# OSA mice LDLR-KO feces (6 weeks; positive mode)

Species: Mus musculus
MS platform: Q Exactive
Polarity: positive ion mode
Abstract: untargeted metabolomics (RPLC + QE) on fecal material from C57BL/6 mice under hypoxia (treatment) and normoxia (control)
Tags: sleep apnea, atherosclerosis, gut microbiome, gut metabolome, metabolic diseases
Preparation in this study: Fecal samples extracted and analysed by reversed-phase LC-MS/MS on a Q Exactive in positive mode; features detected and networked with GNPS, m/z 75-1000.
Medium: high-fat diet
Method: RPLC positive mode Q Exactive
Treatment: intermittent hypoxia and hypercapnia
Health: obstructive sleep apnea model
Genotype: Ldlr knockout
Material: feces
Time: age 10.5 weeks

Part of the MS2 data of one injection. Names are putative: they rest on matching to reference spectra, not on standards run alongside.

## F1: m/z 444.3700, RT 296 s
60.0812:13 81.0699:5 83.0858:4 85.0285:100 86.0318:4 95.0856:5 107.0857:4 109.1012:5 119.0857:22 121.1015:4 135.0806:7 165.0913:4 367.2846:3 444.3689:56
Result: acylcarnitine; CAR 18:0;O; C25H49NO5; [M+H]+.
Peak formulas, by exact mass: 444.3689: precursor; 135.0806: C9H11O+; 121.1015: C9H13+; 119.0857: C9H11+; 109.1012: C8H13+; 95.0856: C7H11+; 85.0285: C4H5O2+; 81.0699: C6H9+; 60.0812: C3H10N+

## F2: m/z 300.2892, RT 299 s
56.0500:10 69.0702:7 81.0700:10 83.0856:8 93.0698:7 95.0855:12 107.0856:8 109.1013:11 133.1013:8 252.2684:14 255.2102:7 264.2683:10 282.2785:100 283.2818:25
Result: [M+H]+ of C18H37NO2. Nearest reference: SPB 18:1;O2; the fit is partial.
Peak formulas, by exact mass: 282.2785: C18H36NO+ loss of H2O; 264.2683: C18H34N+ loss of 2 H2O; 252.2684: C17H34N+ loss of CH4O2; 109.1013: C8H13+ loss of C10H25NO2; 107.0856: C8H11+ loss of C10H27NO2; 95.0855: C7H11+; 93.0698: C7H9+; 83.0856: C6H11+; 81.0700: C6H9+; 69.0702: C5H9+; 56.0500: C3H6N+

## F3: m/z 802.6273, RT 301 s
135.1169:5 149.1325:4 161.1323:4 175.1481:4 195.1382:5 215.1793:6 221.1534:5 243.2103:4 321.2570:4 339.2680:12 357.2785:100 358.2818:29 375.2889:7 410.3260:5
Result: Not annotated.

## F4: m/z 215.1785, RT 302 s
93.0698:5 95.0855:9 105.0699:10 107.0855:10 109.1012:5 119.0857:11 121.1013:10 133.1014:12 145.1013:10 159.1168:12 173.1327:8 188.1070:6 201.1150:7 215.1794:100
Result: The ion is C16H23+. (p = 1.00).
Peak formulas, by exact mass: 215.1794: precursor; 173.1327: C13H17+ loss of C3H6; 159.1168: C12H15+ loss of C4H8; 145.1013: C11H13+ loss of C5H10; 133.1014: C10H13+ loss of C6H10; 121.1013: C9H13+ loss of C7H10; 119.0857: C9H11+ loss of C7H12; 109.1012: C8H13+ loss of C8H10; 107.0855: C8H11+ loss of C8H12; 105.0699: C8H9+ loss of C8H14; 95.0855: C7H11+ loss of C9H12; 93.0698: C7H9+ loss of C9H14

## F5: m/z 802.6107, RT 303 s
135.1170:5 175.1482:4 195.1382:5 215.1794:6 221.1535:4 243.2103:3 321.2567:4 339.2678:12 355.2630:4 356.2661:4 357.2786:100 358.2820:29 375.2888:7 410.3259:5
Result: Unknown.

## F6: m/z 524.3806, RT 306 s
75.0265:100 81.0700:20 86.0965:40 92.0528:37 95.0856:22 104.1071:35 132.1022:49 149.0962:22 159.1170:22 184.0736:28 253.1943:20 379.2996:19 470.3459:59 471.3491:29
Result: Likely formula C30H53NO4S ([M+H]+, ion C30H54NO4S+). (p = 0.95).
Ranked candidates for C30H53NO4S [M+H]+: CSCCNC(=O)C(C)CCCC(C)C1CCC2C3C(O)CC4CC(O)CCC4(C)C3CC(O)C12C (in silico), p=0.22; none of these, p=0.78
Peak formulas, by exact mass: 470.3459: C30H48NOS+ loss of 3 H2O; 379.2996: C27H39O+ loss of C3H15NO3S; 253.1943: C19H25+; 184.0736: C9H12O4+•; 159.1170: C12H15+; 149.0962: C10H13O+; 132.1022: C6H14NO2+; 104.1071: C5H14NO+; 95.0856: C7H11+; 92.0528: C3H10NS+; 86.0965: C5H12N+; 81.0700: C6H9+; 75.0265: C3H7S+

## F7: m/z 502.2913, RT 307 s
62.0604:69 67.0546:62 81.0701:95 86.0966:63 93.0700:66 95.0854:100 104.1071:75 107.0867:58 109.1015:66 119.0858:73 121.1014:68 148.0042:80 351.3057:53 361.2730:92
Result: [M+H]+ of LPE 20:4, C25H44NO7P (rule-based lipid annotation).
Peak formulas, by exact mass: 361.2730: C23H37O3+ loss of C2H8NO4P; 121.1014: C9H13+; 119.0858: C9H11+; 109.1015: C8H13+; 95.0854: C7H11+; 93.0700: C7H9+; 81.0701: C6H9+; 67.0546: C5H7+; 62.0604: C2H8NO+

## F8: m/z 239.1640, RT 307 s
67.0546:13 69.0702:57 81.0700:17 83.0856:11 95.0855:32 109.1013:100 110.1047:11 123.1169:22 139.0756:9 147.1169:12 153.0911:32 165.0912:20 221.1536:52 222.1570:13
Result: The ion is C14H23O3+. (p = 1.00).
Peak formulas, by exact mass: 221.1536: C14H21O2+ loss of H2O; 165.0912: C10H13O2+ loss of C4H10O; 153.0911: C9H13O2+ loss of C5H10O; 147.1169: C11H15+ loss of C3H8O3; 139.0756: C8H11O2+ loss of C6H12O; 123.1169: C9H15+ loss of C5H8O3; 109.1013: C8H13+ loss of C6H10O3; 95.0855: C7H11+ loss of C7H12O3; 83.0856: C6H11+ loss of C8H12O3; 81.0700: C6H9+ loss of C8H14O3; 69.0702: C5H9+ loss of C9H14O3; 67.0546: C5H7+ loss of C9H16O3

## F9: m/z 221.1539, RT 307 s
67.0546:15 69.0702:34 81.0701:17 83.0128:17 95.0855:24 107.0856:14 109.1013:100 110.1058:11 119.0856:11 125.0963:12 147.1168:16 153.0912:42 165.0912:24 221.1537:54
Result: The ion is C14H21O2+. (p = 1.00).
Peak formulas, by exact mass: 221.1537: precursor; 165.0912: C10H13O2+ loss of C4H8; 153.0912: C9H13O2+ loss of C5H8; 147.1168: C11H15+ loss of C3H6O2; 125.0963: C8H13O+ loss of C6H8O; 119.0856: C9H11+ loss of C5H10O2; 109.1013: C8H13+ loss of C6H8O2; 107.0856: C8H11+ loss of C6H10O2; 95.0855: C7H11+ loss of C7H10O2; 83.0128: C4H3O2+ loss of C10H18; 81.0701: C6H9+ loss of C8H12O2; 69.0702: C5H9+ loss of C9H12O2; 67.0546: C5H7+ loss of C9H14O2

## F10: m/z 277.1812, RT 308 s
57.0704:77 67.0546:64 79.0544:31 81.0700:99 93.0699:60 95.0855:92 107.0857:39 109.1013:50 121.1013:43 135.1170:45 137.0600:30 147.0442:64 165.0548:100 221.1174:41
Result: Likely formula C17H24O3 ([M+H]+, ion C17H25O3+). (p = 0.95).
Ranked candidates for C17H24O3 [M+H]+: 3,5-Di-tert-butyl-4-hydroxycinnamic acid, (E)-, CC(C)(C)c1cc(C=CC(=O)O)cc(C(C)(C)C)c1O, p=0.41; none of these, p=0.59
Peak formulas, by exact mass: 221.1174: C13H17O3+ loss of C4H8; 165.0548: C9H9O3+ loss of C8H16; 147.0442: C9H7O2+ loss of C8H18O; 137.0600: C8H9O2+ loss of C9H16O; 135.1170: C10H15+ loss of C7H10O3; 121.1013: C9H13+ loss of C8H12O3; 109.1013: C8H13+ loss of C9H12O3; 107.0857: C8H11+ loss of C9H14O3; 95.0855: C7H11+ loss of C10H14O3; 93.0699: C7H9+ loss of C10H16O3; 81.0700: C6H9+ loss of C11H16O3; 79.0544: C6H7+ loss of C11H18O3; 67.0546: C5H7+; 57.0704: C4H9+

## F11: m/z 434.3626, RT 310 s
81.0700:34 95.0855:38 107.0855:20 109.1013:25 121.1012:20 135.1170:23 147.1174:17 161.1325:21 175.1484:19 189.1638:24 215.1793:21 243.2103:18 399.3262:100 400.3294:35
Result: The ion is C27H48NO3+. Likely class: Steroids and steroid derivatives. (p = 1.00).
Ranked candidates for C27H44O3 [M+NH4]+: 3-hydroxy-5-cholestenoic acid, CC(CCCC(C)C1CCC2C3CC=C4CC(O)CCC4(C)C3CCC12C)C(=O)O, p=0.30; none of these, p=0.70
Peak formulas, by exact mass: 399.3262: C27H43O2+ loss of H2O + NH3; 243.2103: C18H27+ loss of C9H21NO3; 215.1793: C16H23+; 189.1638: C14H21+; 175.1484: C13H19+; 161.1325: C12H17+; 147.1174: C11H15+; 135.1170: C10H15+; 121.1012: C9H13+; 109.1013: C8H13+; 107.0855: C8H11+; 95.0855: C7H11+; 81.0700: C6H9+

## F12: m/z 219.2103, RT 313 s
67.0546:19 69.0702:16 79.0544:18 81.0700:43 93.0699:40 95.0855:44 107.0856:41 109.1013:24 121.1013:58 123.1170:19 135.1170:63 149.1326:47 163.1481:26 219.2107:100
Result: The ion is C16H27+. (p = 1.00).
Peak formulas, by exact mass: 219.2107: precursor; 163.1481: C12H19+ loss of C4H8; 149.1326: C11H17+ loss of C5H10; 135.1170: C10H15+ loss of C6H12; 123.1170: C9H15+ loss of C7H12; 121.1013: C9H13+ loss of C7H14; 109.1013: C8H13+ loss of C8H14; 107.0856: C8H11+ loss of C8H16; 95.0855: C7H11+ loss of C9H16; 93.0699: C7H9+ loss of C9H18; 81.0700: C6H9+ loss of C10H18; 79.0544: C6H7+ loss of C10H20; 69.0702: C5H9+ loss of C11H18; 67.0546: C5H7+ loss of C11H20

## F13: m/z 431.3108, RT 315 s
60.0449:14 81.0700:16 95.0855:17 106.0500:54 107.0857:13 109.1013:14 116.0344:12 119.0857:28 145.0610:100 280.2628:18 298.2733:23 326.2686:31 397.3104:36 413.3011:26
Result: Likely formula C22H42N2O6 ([M+H]+, ion C22H43N2O6+). (p = 1.00).
Ranked candidates for C22H42N2O6 [M+H]+: N-3-hydroxy-13-methyl-hexadecanoyl glycyl-serine, CC(C)CCCCCCCCCCCC(O)CC(=O)NCC(=O)NC(CO)C(=O)O, p=0.17; CCCCCCCCCCCCCCC(O)CC(=O)NCC(=O)NC(CO)C(=O)O (in silico), p=0.03; none of these, p=0.80
Peak formulas, by exact mass: 413.3011: C22H41N2O5+ loss of H2O; 326.2686: C19H36NO3+ loss of C3H7NO3; 298.2733: C18H36NO2+ loss of C4H7NO4; 280.2628: C18H34NO+ loss of C4H9NO5; 145.0610: C5H9N2O3+; 119.0857: C9H11+; 116.0344: C4H6NO3+; 109.1013: C8H13+; 107.0857: C8H11+; 106.0500: C3H8NO3+; 95.0855: C7H11+; 81.0700: C6H9+; 60.0449: C2H6NO+

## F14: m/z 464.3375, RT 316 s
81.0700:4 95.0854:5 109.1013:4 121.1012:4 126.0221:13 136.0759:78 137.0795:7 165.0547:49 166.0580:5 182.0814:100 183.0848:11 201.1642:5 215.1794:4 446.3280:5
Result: Likely formula C27H45NO5 ([M+H]+, ion C27H46NO5+). (p = 0.98).
Peak formulas, by exact mass: 446.3280: C27H44NO4+ loss of H2O; 215.1794: C16H23+; 201.1642: C15H21+; 182.0814: C9H12NO3+; 165.0547: C9H9O3+; 136.0759: C8H10NO+; 121.1012: C9H13+; 109.1013: C8H13+; 95.0854: C7H11+; 81.0700: C6H9+

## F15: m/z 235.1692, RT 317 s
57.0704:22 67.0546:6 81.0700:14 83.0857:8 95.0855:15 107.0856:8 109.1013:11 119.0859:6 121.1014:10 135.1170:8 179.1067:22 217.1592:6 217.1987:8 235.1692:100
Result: The ion is C15H23O2+. (p = 1.00).
Peak formulas, by exact mass: 235.1692: precursor; 217.1592: C15H21O+ loss of H2O; 179.1067: C11H15O2+ loss of C4H8; 135.1170: C10H15+ loss of C5H8O2; 121.1014: C9H13+ loss of C6H10O2; 119.0859: C9H11+ loss of C6H12O2; 109.1013: C8H13+ loss of C7H10O2; 107.0856: C8H11+ loss of C7H12O2; 95.0855: C7H11+ loss of C8H12O2; 83.0857: C6H11+ loss of C9H12O2; 81.0700: C6H9+ loss of C9H14O2; 67.0546: C5H7+ loss of C10H16O2; 57.0704: C4H9+ loss of C11H14O2

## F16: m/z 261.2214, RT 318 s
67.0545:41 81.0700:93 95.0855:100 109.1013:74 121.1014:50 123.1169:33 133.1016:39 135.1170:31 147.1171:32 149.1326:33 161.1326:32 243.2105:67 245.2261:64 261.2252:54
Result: Not annotated.

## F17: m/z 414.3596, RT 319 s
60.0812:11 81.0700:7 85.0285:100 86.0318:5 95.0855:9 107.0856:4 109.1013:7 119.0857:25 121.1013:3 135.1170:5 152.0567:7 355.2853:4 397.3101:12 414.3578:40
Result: Fragments are those of a acylcarnitine. Mass fits CAR 17:0, C24H47NO4, as [M+H]+.
Peak formulas, by exact mass: 414.3578: precursor; 355.2853: C21H39O4+ loss of C3H9N; 135.1170: C10H15+; 119.0857: C9H11+; 109.1013: C8H13+; 107.0856: C8H11+; 95.0855: C7H11+; 85.0285: C4H5O2+; 81.0700: C6H9+; 60.0812: C3H10N+

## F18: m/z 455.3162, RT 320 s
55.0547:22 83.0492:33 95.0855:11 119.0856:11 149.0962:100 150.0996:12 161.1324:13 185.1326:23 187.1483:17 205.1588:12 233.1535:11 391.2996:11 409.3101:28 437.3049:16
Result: The ion is C29H43O4+. (p = 0.97).
Peak formulas, by exact mass: 437.3049: C29H41O3+ loss of H2O; 409.3101: C28H41O2+ loss of CH2O2; 391.2996: C28H39O+ loss of CH2O2 + H2O; 233.1535: C15H21O2+; 205.1588: C14H21O+; 187.1483: C14H19+; 185.1326: C14H17+; 161.1324: C12H17+; 149.0962: C10H13O+; 119.0856: C9H11+; 95.0855: C7H11+; 83.0492: C5H7O+; 55.0547: C4H7+

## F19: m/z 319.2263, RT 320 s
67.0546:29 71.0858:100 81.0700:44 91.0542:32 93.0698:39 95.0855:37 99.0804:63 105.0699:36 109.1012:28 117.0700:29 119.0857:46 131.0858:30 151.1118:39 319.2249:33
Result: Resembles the [M+H-H2O]+ spectrum of FA 20:4;O (m/z 303.2319); the precursor differs by +O. (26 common, 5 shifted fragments) That gives C20H31O3+. The link is tentative.
Peak formulas, by exact mass: 319.2249: precursor; 151.1118: C10H15O+ loss of C10H16O2; 131.0858: C10H11+ loss of C10H20O3; 119.0857: C9H11+; 117.0700: C9H9+; 109.1012: C8H13+; 105.0699: C8H9+; 99.0804: C6H11O+; 95.0855: C7H11+; 93.0698: C7H9+; 91.0542: C7H7+; 81.0700: C6H9+; 71.0858: C5H11+; 67.0546: C5H7+

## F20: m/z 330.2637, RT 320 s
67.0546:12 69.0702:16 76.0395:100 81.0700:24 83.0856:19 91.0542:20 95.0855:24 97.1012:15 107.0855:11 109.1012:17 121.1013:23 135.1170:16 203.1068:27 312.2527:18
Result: Formula C18H35NO4, ion [M+H]+. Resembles 3-hydroxyhexadecanoyl glycine (C(=O)(O)CNC(=O)CC(O)CCCCCCCCCCCCC) but not peak for peak; possibly an isomer. Chain, branch and double-bond positions are not determined.
Peak formulas, by exact mass: 312.2527: C18H34NO3+ loss of H2O; 135.1170: C10H15+ loss of C8H21NO4; 121.1013: C9H13+; 109.1012: C8H13+; 107.0855: C8H11+; 97.1012: C7H13+; 95.0855: C7H11+; 83.0856: C6H11+; 81.0700: C6H9+; 76.0395: C2H6NO2+; 69.0702: C5H9+; 67.0546: C5H7+

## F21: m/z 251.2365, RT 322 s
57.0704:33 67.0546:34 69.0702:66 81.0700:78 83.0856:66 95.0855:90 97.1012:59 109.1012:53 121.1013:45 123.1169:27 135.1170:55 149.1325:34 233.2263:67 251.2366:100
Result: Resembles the [M+H-H2O]+ spectrum of FA 18:1 (m/z 265.2526); the precursor differs by -CH2. 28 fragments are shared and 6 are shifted. Ion formula C17H31O+.
Peak formulas, by exact mass: 251.2366: precursor; 233.2263: C17H29+ loss of H2O; 149.1325: C11H17+ loss of C6H14O; 135.1170: C10H15+ loss of C7H16O; 123.1169: C9H15+ loss of C8H16O; 121.1013: C9H13+ loss of C8H18O; 109.1012: C8H13+ loss of C9H18O; 97.1012: C7H13+ loss of C10H18O; 95.0855: C7H11+ loss of C10H20O; 83.0856: C6H11+ loss of C11H20O; 81.0700: C6H9+ loss of C11H22O; 69.0702: C5H9+ loss of C12H22O; 67.0546: C5H7+ loss of C12H24O; 57.0704: C4H9+ loss of C13H22O

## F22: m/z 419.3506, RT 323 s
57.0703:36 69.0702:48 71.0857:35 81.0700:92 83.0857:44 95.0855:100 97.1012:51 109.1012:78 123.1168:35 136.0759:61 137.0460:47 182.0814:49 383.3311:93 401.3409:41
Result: The ion is C27H47O3+. (p = 1.00).
Peak formulas, by exact mass: 401.3409: C27H45O2+ loss of H2O; 383.3311: C27H43O+ loss of 2 H2O; 123.1168: C9H15+; 109.1012: C8H13+; 97.1012: C7H13+; 95.0855: C7H11+; 83.0857: C6H11+; 81.0700: C6H9+; 71.0857: C5H11+; 69.0702: C5H9+; 57.0703: C4H9+

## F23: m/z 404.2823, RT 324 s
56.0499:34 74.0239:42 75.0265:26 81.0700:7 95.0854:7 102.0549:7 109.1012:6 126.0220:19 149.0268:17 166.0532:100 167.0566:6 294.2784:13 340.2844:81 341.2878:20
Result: Likely formula C21H41NO4S ([M+H]+, ion C21H42NO4S+). Likely class: Carboxylic acids and derivatives. (p = 0.98).
Ranked candidates for C21H41NO4S [M+H]+: 2-(hexadecanoylamino)-4-methylsulfinylbutanoic acid, CCCCCCCCCCCCCCCC(=O)NC(CCS(C)=O)C(=O)O (in silico), p=0.15; none of these, p=0.85
Peak formulas, by exact mass: 340.2844: C20H38NO3+ loss of CH4OS; 294.2784: C19H36NO+ loss of C2H6O3S; 166.0532: C5H12NO3S+; 149.0268: C5H9O3S+; 126.0220: C2H8NO3S+; 109.1012: C8H13+; 102.0549: C4H8NO2+; 95.0854: C7H11+; 81.0700: C6H9+; 75.0265: C3H7S+; 74.0239: C2H4NO2+; 56.0499: C3H6N+

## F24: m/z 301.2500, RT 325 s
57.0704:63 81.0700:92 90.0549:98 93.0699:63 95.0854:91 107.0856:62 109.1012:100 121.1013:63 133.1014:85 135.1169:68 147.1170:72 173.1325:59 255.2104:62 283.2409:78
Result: The ion is C21H33O+. (p = 0.99).
Peak formulas, by exact mass: 283.2409: C21H31+ loss of H2O; 255.2104: C19H27+ loss of C2H6O; 173.1325: C13H17+ loss of C8H16O; 147.1170: C11H15+ loss of C10H18O; 135.1169: C10H15+ loss of C11H18O; 133.1014: C10H13+ loss of C11H20O; 121.1013: C9H13+ loss of C12H20O; 109.1012: C8H13+ loss of C13H20O; 107.0856: C8H11+ loss of C13H22O; 95.0854: C7H11+; 93.0699: C7H9+; 81.0700: C6H9+; 57.0704: C4H9+

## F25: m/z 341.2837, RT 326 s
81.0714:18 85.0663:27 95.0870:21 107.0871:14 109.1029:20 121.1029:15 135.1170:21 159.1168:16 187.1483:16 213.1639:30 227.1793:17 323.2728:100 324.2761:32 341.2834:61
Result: The ion is C24H37O+. Likely class: Steroids and steroid derivatives. (p = 1.00).
Ranked candidates: CC(CCC=O)C1CCC2C3CCC4CC(O)CCC4(C)C3=CCC12C as [M+H-H2O]+, p=0.04; CC(=O)CCCC1CCC2C3CC=C4CC(O)CCC4(C)C3CCC12C as [M+H-H2O]+, p=0.03; Lithocholic acid, CC(CCC(=O)O)C1CCC2C3CCC4CC(O)CCC4(C)C3CCC12C as [M+H-2H2O]+, p=0.03; none of these, p=0.90
Peak formulas, by exact mass: 341.2834: precursor; 323.2728: C24H35+ loss of H2O; 227.1793: C17H23+ loss of C7H14O; 213.1639: C16H21+ loss of C8H16O; 187.1483: C14H19+ loss of C10H18O; 159.1168: C12H15+ loss of C12H22O; 135.1170: C10H15+

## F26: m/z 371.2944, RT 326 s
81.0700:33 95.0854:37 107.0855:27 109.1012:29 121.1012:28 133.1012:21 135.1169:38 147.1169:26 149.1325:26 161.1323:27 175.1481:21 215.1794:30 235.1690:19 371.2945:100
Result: The ion is C25H39O2+. (p = 1.00).
Peak formulas, by exact mass: 371.2945: precursor; 235.1690: C15H23O2+ loss of C10H16; 215.1794: C16H23+ loss of C9H16O2; 175.1481: C13H19+ loss of C12H20O2; 161.1323: C12H17+; 149.1325: C11H17+; 147.1169: C11H15+; 135.1169: C10H15+; 133.1012: C10H13+; 121.1012: C9H13+; 109.1012: C8H13+; 107.0855: C8H11+; 95.0854: C7H11+; 81.0700: C6H9+

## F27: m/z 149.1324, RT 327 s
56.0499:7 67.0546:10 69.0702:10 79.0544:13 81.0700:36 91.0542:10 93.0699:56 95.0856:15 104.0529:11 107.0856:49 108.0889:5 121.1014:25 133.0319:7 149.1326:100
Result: The ion is C11H17+. (p = 1.00).
Peak formulas, by exact mass: 149.1326: precursor; 121.1014: C9H13+ loss of C2H4; 107.0856: C8H11+ loss of C3H6; 95.0856: C7H11+ loss of C4H6; 93.0699: C7H9+ loss of C4H8; 91.0542: C7H7+ loss of C4H10; 81.0700: C6H9+ loss of C5H8; 79.0544: C6H7+ loss of C5H10; 69.0702: C5H9+ loss of C6H8; 67.0546: C5H7+ loss of C6H10

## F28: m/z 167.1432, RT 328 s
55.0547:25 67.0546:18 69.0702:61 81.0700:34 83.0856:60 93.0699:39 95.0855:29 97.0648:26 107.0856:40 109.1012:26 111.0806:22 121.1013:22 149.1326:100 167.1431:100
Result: Formula only (level 4): ion C11H19O+; adduct uncertain.
Peak formulas, by exact mass: 167.1431: precursor; 149.1326: C11H17+ loss of H2O; 121.1013: C9H13+ loss of C2H6O; 111.0806: C7H11O+ loss of C4H8; 109.1012: C8H13+ loss of C3H6O; 107.0856: C8H11+ loss of C3H8O; 97.0648: C6H9O+ loss of C5H10; 95.0855: C7H11+ loss of C4H8O; 93.0699: C7H9+ loss of C4H10O; 83.0856: C6H11+ loss of C5H8O; 81.0700: C6H9+ loss of C5H10O; 69.0702: C5H9+ loss of C6H10O; 67.0546: C5H7+ loss of C6H12O; 55.0547: C4H7+ loss of C7H12O

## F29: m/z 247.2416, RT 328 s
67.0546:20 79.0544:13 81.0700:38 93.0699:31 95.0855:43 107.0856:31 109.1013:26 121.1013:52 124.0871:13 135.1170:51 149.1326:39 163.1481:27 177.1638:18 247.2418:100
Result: The ion is C18H31+. (p = 1.00).
Peak formulas, by exact mass: 247.2418: precursor; 177.1638: C13H21+ loss of C5H10; 163.1481: C12H19+ loss of C6H12; 149.1326: C11H17+ loss of C7H14; 135.1170: C10H15+ loss of C8H16; 121.1013: C9H13+ loss of C9H18; 109.1013: C8H13+ loss of C10H18; 107.0856: C8H11+ loss of C10H20; 95.0855: C7H11+ loss of C11H20; 93.0699: C7H9+ loss of C11H22; 81.0700: C6H9+ loss of C12H22; 79.0544: C6H7+ loss of C12H24; 67.0546: C5H7+ loss of C13H24

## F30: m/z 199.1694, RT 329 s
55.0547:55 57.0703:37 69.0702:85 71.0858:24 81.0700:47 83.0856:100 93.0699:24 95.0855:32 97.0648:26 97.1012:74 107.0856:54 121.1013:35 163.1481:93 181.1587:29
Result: The ion is C12H23O2+. (p = 1.00).
Ranked candidates: 5-Dodecanolide, CCCCCCCC1CCCC(=O)O1 as [M+H]+, p=0.30; 3-hydroxylauric acid, CCCCCCCCCC(O)CC(=O)O as [M+H-H2O]+, p=0.03; none of these, p=0.67
Peak formulas, by exact mass: 181.1587: C12H21O+ loss of H2O; 163.1481: C12H19+ loss of 2 H2O; 121.1013: C9H13+ loss of C3H10O2; 107.0856: C8H11+ loss of C4H12O2; 97.1012: C7H13+ loss of C5H10O2; 97.0648: C6H9O+ loss of C6H14O; 95.0855: C7H11+ loss of C5H12O2; 93.0699: C7H9+ loss of C5H14O2; 83.0856: C6H11+ loss of C6H12O2; 81.0700: C6H9+ loss of C6H14O2; 71.0858: C5H11+ loss of C7H12O2; 69.0702: C5H9+ loss of C7H14O2; 57.0703: C4H9+ loss of C8H14O2; 55.0547: C4H7+ loss of C8H16O2

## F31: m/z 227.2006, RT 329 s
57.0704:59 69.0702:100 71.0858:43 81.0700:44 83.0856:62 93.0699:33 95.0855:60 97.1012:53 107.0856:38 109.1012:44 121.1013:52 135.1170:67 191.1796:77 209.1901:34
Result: The ion is C14H27O2+. (p = 1.00).
Peak formulas, by exact mass: 209.1901: C14H25O+ loss of H2O; 191.1796: C14H23+ loss of 2 H2O; 121.1013: C9H13+ loss of C5H14O2; 109.1012: C8H13+ loss of C6H14O2; 107.0856: C8H11+ loss of C6H16O2; 97.1012: C7H13+ loss of C7H14O2; 95.0855: C7H11+ loss of C7H16O2; 93.0699: C7H9+ loss of C7H18O2; 83.0856: C6H11+ loss of C8H16O2; 81.0700: C6H9+ loss of C8H18O2; 71.0858: C5H11+ loss of C9H16O2; 69.0702: C5H9+ loss of C9H18O2; 57.0704: C4H9+ loss of C10H18O2

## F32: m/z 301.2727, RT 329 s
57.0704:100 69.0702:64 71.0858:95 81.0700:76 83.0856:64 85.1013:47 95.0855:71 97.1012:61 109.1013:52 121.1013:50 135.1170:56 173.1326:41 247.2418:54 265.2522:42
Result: Likely formula C18H36O3 ([M+H]+, ion C18H37O3+). Likely class: Fatty Acyls. (p = 0.97).
Ranked candidates for C18H36O3 [M+H]+: 18-hydroxyoctadecanoic acid, O=C(O)CCCCCCCCCCCCCCCCCO, p=0.13; 10(S)-Hydroxyoctadecanoic acid, CCCCCCCCC(O)CCCCCCCCC(=O)O, p=0.07; none of these, p=0.80
Peak formulas, by exact mass: 265.2522: C18H33O+ loss of 2 H2O; 247.2418: C18H31+ loss of 3 H2O; 135.1170: C10H15+ loss of C8H22O3; 121.1013: C9H13+ loss of C9H24O3; 109.1013: C8H13+ loss of C10H24O3; 97.1012: C7H13+; 95.0855: C7H11+; 85.1013: C6H13+; 83.0856: C6H11+; 81.0700: C6H9+; 71.0858: C5H11+; 69.0702: C5H9+; 57.0704: C4H9+

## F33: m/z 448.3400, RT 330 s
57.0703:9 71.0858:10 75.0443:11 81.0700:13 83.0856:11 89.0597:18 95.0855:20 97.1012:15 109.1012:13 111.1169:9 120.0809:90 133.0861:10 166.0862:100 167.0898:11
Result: The ion is C27H46NO4+. (p = 1.00).
Peak formulas, by exact mass: 166.0862: C9H12NO2+; 120.0809: C8H10N+; 111.1169: C8H15+; 109.1012: C8H13+; 97.1012: C7H13+; 95.0855: C7H11+; 83.0856: C6H11+; 81.0700: C6H9+; 75.0443: C3H7O2+; 71.0858: C5H11+; 57.0703: C4H9+
